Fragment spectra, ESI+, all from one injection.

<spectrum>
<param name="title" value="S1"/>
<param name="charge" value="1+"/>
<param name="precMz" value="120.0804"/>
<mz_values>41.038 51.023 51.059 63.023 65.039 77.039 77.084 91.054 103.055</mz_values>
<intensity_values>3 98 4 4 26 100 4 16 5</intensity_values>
<ann>"" "C4H3+ (C4H7N lost)" "" "C5H3+ (C3H7N lost)" "C5H5+ (C3H5N lost)" "C6H5+ (C2H5N lost)" "" "C7H7+ (CH3N lost)" "C8H7+ (NH3 lost)"</ann>
</spectrum>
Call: The ion is C8H10N+. Likely class: Benzene and substituted derivatives. Eluted at 35 s.

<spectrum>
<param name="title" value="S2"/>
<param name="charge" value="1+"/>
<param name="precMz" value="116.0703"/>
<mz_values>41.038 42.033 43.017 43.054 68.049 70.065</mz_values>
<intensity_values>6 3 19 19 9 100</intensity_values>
<ann>"C3H5+ (C2H5NO2 lost)" "C2H4N+ (C3H6O2 lost)" "" "C3H7+ (C2H3NO2 lost)" "C4H6N+ (CH4O2 lost)" "C4H8N+ pyrrolinium (proline/pyrrolidine immonium)"</ann>
</spectrum>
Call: C5H9NO2, seen as [M+H]+. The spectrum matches Proline, O=C(O)C1CCCN1 (MSI level 2). Compound class: Carboxylic acids and derivatives. Eluted at 36 s.

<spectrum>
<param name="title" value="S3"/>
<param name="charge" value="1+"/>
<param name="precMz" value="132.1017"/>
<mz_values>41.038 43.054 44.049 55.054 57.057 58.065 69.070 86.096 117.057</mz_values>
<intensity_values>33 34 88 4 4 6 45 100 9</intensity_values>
<ann>"C3H5+ (C3H9NO2 lost)" "C3H7+ (C3H7NO2 lost)" "C2H6N+ (C4H8O2 lost)" "" "" "" "C5H9+ (CH5NO2 lost)" "C5H12N+ (CH2O2 lost)" ""</ann>
</spectrum>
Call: C6H13NO2, [M+H]+: Leucine or an isomer (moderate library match). CC(C)CC(N)C(=O)O Ambiguous: Isoleucine (CCC(C)C(N)C(=O)O) fits too. Belongs to Organic acids and derivatives > Carboxylic acids and derivatives. Eluted at 42 s.

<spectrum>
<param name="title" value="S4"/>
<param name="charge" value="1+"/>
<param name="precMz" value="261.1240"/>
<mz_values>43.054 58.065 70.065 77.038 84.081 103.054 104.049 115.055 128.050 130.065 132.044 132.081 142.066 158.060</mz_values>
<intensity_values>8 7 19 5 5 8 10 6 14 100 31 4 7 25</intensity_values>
<ann>"C3H7+" "C3H8N+" "C4H8N+ (C10H9NO3 lost)" "C6H5+ (C8H12N2O3 lost)" "C5H10N+ (C9H7NO3 lost)" "C8H7+ (C6H10N2O3 lost)" "C7H6N+ (C7H11NO3 lost)" "C9H7+ (C5H10N2O3 lost)" "C9H6N+ (C5H11NO3 lost)" "C9H8N+ (C5H9NO3 lost)" "C8H6NO+ (C6H11NO2 lost)" "C9H10N+ (C5H7NO3 lost)" "" "C10H8NO+ (C4H9NO2 lost)"</ann>
</spectrum>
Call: Likely formula C14H16N2O3 ([M+H]+, ion C14H17N2O3+). Eluted at 52 s.

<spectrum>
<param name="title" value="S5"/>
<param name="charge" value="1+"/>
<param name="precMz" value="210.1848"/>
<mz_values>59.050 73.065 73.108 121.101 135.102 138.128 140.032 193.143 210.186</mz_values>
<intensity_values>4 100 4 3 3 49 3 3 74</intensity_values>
<ann>"C3H7O+ (C10H17N lost)" "C4H9O+ (C9H15N lost)" "" "" "" "C9H16N+ (C4H8O lost)" "" "" "C13H24NO+ (precursor)"</ann>
</spectrum>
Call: The ion is C13H24NO+. Eluted at 56 s.

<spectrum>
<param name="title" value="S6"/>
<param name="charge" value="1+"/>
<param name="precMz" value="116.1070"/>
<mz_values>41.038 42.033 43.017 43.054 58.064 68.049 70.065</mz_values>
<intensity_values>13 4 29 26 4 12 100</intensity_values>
<ann>"C3H5+ (C3H9NO lost)" "" "C2H3O+ (C4H11N lost)" "C3H7+ (C3H7NO lost)" "" "C4H6N+ (C2H8O lost)" "C4H8N+ (C2H6O lost)"</ann>
</spectrum>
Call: The ion is C6H14NO+. Eluted at 61 s.

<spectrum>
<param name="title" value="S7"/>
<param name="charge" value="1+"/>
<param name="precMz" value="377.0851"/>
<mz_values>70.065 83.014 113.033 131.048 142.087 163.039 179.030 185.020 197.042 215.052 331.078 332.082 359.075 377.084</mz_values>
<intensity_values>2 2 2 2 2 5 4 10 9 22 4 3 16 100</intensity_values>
<ann>"" "" "" "" "" "C9H7O3+" "C7H8NaO4+ (C9H10O5 lost)" "C9H6NaO3+ (C7H12O6 lost)" "C7H10NaO5+ (C9H8O4 lost)" "C7H12NaO6+ (C9H6O3 lost)" "" "" "C16H16NaO8+ (H2O lost)" "C16H18NaO9+ (precursor)"</ann>
</spectrum>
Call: Tentative: Chlorogenic Acid (C16H18O9, [M+Na]+), O=C(C=Cc1ccc(O)c(O)c1)OC1CC(O)(C(=O)O)CC(O)C1O, or a close isomer. Class: Organic oxygen compounds > Organooxygen compounds. Eluted at 71 s.

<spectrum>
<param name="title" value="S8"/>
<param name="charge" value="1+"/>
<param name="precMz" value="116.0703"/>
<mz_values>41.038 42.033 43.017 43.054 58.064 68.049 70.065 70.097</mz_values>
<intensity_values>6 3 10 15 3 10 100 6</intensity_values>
<ann>"C3H5+ (C2H5NO2 lost)" "C2H4N+ (C3H6O2 lost)" "" "C3H7+ (C2H3NO2 lost)" "" "C4H6N+ (CH4O2 lost)" "C4H8N+ pyrrolinium (proline/pyrrolidine immonium)" ""</ann>
</spectrum>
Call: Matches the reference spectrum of Proline. Formula C5H9NO2, ion [M+H]+, structure O=C(O)C1CCCN1. Compound class: Organic acids and derivatives > Carboxylic acids and derivatives. Eluted at 77 s.

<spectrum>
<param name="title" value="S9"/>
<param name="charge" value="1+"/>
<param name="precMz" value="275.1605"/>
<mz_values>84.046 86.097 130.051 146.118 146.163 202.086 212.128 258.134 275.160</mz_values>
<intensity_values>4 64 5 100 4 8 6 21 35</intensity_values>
<ann>"" "C5H12N+ (C7H11NO5 lost)" "C5H8NO3+ (C7H15NO2 lost)" "C7H16NO2+ (C5H7NO3 lost)" "" "" "C11H18NO3+ (CH5NO2 lost)" "C12H20NO5+ (NH3 lost)" "C12H23N2O5+ (precursor)"</ann>
</spectrum>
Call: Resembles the [M+H]+ spectrum of gamma-Glutamylleucine (CC(C)CC(NC(=O)CCC(N)C(=O)O)C(=O)O, m/z 261.1445); the precursor differs by +CH2. Likely C12H22N2O5, observed as [M+H]+. Most simply one more CH2 (methylated form or homolog), position undetermined. The scaffold is a hypothesis. Eluted at 78 s.

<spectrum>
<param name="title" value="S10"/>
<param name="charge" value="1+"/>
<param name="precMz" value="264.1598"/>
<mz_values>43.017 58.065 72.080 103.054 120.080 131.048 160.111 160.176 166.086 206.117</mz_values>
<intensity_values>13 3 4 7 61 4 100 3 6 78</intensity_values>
<ann>"C2H3O+" "" "" "C8H7+ (C7H15NO3 lost)" "C8H10N+ (C7H12O3 lost)" "" "C11H14N+ (C4H8O3 lost)" "" "C9H12NO2+ (C6H10O lost)" "C12H16NO2+ (C3H6O lost)"</ann>
</spectrum>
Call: Likely formula C15H21NO3 ([M+H]+, ion C15H22NO3+). Likely class: Carboxylic acids and derivatives. Eluted at 80 s.
Possible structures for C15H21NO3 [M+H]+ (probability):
- 11% CC(=O)CC(C)(C)NC(Cc1ccccc1)C(=O)O (in silico)
- 89% something else

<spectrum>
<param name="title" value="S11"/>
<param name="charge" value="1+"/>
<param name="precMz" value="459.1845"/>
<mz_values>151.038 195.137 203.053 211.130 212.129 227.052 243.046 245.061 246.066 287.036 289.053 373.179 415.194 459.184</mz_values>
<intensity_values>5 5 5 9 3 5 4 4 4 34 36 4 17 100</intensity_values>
<ann>"C8H7O3+" "C12H19O2+" "" "C10H20NaO3+" "" "C8H12NaO6+" "C8H12NaO7+" "C8H14NaO7+" "" "C9H12NaO9+ (C10H20O2 lost)" "" "" "C18H32NaO9+ (CO2 lost)" "C19H32NaO11+ (precursor)"</ann>
</spectrum>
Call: Likely formula C19H32O11 ([M+Na]+, ion C19H32NaO11+). Eluted at 81 s.

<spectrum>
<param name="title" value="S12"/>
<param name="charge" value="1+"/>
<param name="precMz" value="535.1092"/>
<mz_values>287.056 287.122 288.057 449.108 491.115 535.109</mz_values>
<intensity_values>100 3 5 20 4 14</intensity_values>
<ann>"C15H11O6+" "" "" "C21H21O11+ (C3H2O3 lost)" "" "C24H23O14+ (precursor)"</ann>
</spectrum>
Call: Likely formula C24H22O14 ([M+H]+, ion C24H23O14+). Eluted at 92 s.

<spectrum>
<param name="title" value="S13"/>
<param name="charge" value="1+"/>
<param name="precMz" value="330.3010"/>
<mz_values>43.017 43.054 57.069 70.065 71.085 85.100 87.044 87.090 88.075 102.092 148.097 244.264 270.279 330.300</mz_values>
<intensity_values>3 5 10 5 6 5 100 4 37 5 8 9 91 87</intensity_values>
<ann>"" "C3H7+" "C4H9+" "C4H8N+" "C5H11+" "C6H13+" "C4H7O2+" "" "C4H10NO+" "C5H12NO+" "C6H14NO3+ (C13H26 lost)" "C15H34NO+ (C4H6O2 lost)" "C17H36NO+ (C2H4O2 lost)" "C19H40NO3+ (precursor)"</ann>
</spectrum>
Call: The ion is C19H40NO3+. Eluted at 101 s.
Possible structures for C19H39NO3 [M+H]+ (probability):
- 14% CCCCCCCCCCCCCN(CCO)CCOC(C)=O (in silico)
- 86% something else

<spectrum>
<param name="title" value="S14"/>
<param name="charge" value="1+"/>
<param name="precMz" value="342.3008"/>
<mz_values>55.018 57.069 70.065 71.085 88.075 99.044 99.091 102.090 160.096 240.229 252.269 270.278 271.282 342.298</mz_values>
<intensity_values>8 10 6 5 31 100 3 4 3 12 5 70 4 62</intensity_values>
<ann>"C3H3O+" "C4H9+" "C4H8N+" "C5H11+" "C4H10NO+" "C5H7O2+" "" "" "" "" "C17H34N+ (C3H6O3 lost)" "C17H36NO+ (C3H4O2 lost)" "" "C20H40NO3+ (precursor)"</ann>
</spectrum>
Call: The ion is C20H40NO3+. Eluted at 103 s.

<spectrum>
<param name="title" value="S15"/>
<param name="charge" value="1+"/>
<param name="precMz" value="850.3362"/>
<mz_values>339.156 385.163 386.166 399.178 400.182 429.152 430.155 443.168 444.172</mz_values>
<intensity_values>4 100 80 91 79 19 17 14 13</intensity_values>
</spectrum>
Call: Not annotated. Eluted at 110 s.

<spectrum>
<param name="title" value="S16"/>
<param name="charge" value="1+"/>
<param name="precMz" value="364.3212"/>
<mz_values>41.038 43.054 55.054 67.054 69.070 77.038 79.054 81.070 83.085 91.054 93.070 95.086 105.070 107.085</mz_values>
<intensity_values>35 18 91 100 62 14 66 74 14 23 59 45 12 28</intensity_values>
<ann>"C3H5+" "C3H7+" "C4H7+" "C5H7+" "C5H9+" "C6H5+" "C6H7+" "C6H9+" "C6H11+" "C7H7+" "C7H9+" "C7H11+" "C8H9+" "C8H11+"</ann>
</spectrum>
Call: Likely formula C23H42NO2 ([M]+, ion C23H42NO2+). Likely class: Organonitrogen compounds. Eluted at 113 s.

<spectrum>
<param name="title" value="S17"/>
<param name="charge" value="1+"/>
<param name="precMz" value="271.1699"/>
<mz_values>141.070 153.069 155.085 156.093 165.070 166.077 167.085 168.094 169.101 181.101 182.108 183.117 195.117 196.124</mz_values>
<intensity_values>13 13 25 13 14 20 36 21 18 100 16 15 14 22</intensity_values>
<ann>"C11H9+ (C7H14O2 lost)" "C12H9+ (C6H14O2 lost)" "C12H11+ (C6H12O2 lost)" "C12H12+•" "" "C13H10+•" "C13H11+ (C5H12O2 lost)" "C13H12+•" "C13H13+ (C5H10O2 lost)" "C14H13+ (C4H10O2 lost)" "C14H14+•" "C14H15+ (C4H8O2 lost)" "C15H15+ (C3H8O2 lost)" "C15H16+•"</ann>
</spectrum>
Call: Best ion formula, uncertain: C18H23O2+. Eluted at 117 s.

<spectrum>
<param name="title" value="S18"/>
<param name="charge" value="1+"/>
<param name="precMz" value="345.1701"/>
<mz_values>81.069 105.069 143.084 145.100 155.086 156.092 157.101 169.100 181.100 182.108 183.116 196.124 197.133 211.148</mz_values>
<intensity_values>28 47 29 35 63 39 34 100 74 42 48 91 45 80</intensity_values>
<ann>"C6H9+" "C8H9+" "" "C11H13+" "C12H11+ (C8H14O5 lost)" "" "C12H13+ (C8H12O5 lost)" "C13H13+ (C7H12O5 lost)" "C14H13+ (C6H12O5 lost)" "C14H14+•" "C14H15+ (C6H10O5 lost)" "C15H16+•" "C15H17+ (C5H8O5 lost)" "C16H19+ (C4H6O5 lost)"</ann>
</spectrum>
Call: Best ion formula, uncertain: C20H25O5+. Eluted at 118 s.

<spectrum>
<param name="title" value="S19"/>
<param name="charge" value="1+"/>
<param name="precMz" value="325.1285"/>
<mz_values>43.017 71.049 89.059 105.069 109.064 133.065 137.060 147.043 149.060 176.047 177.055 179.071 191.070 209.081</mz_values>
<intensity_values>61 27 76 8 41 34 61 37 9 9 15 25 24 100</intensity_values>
<ann>"C2H3O+" "C4H7O+" "C4H9O2+" "C8H9+" "C7H9O+" "C9H9O+ (C7H12O6 lost)" "C8H9O2+ (C8H12O5 lost)" "C9H7O2+ (C7H14O5 lost)" "C9H9O2+ (C7H12O5 lost)" "" "C10H9O3+ (C6H12O4 lost)" "C10H11O3+ (C6H10O4 lost)" "C11H11O3+ (C5H10O4 lost)" "C11H13O4+ (C5H8O3 lost)"</ann>
</spectrum>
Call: Likely formula C16H20O7 ([M+H]+, ion C16H21O7+). Eluted at 124 s.
Possible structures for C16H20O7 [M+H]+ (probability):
- 13% COc1cc(C(O)C(C)OC(=O)C2(C)OC2C)cc2c1OCO2 (in silico)
- 87% something else

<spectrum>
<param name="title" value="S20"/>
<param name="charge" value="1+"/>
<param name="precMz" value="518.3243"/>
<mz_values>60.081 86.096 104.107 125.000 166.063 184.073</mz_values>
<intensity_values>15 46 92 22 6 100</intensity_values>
<ann>"C3H10N+" "C5H12N+" "C5H14NO+" "C2H6O4P+" "C5H13NO3P+" "C5H15NO4P+"</ann>
</spectrum>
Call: lysophosphatidylcholine; LPC 18:3; C26H48NO7P; [M+H]+. Eluted at 125 s.

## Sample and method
Source: Thapsia garganica
Preparation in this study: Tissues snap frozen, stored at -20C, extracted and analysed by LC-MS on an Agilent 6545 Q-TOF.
Data set: Thapsia Chemical Defense
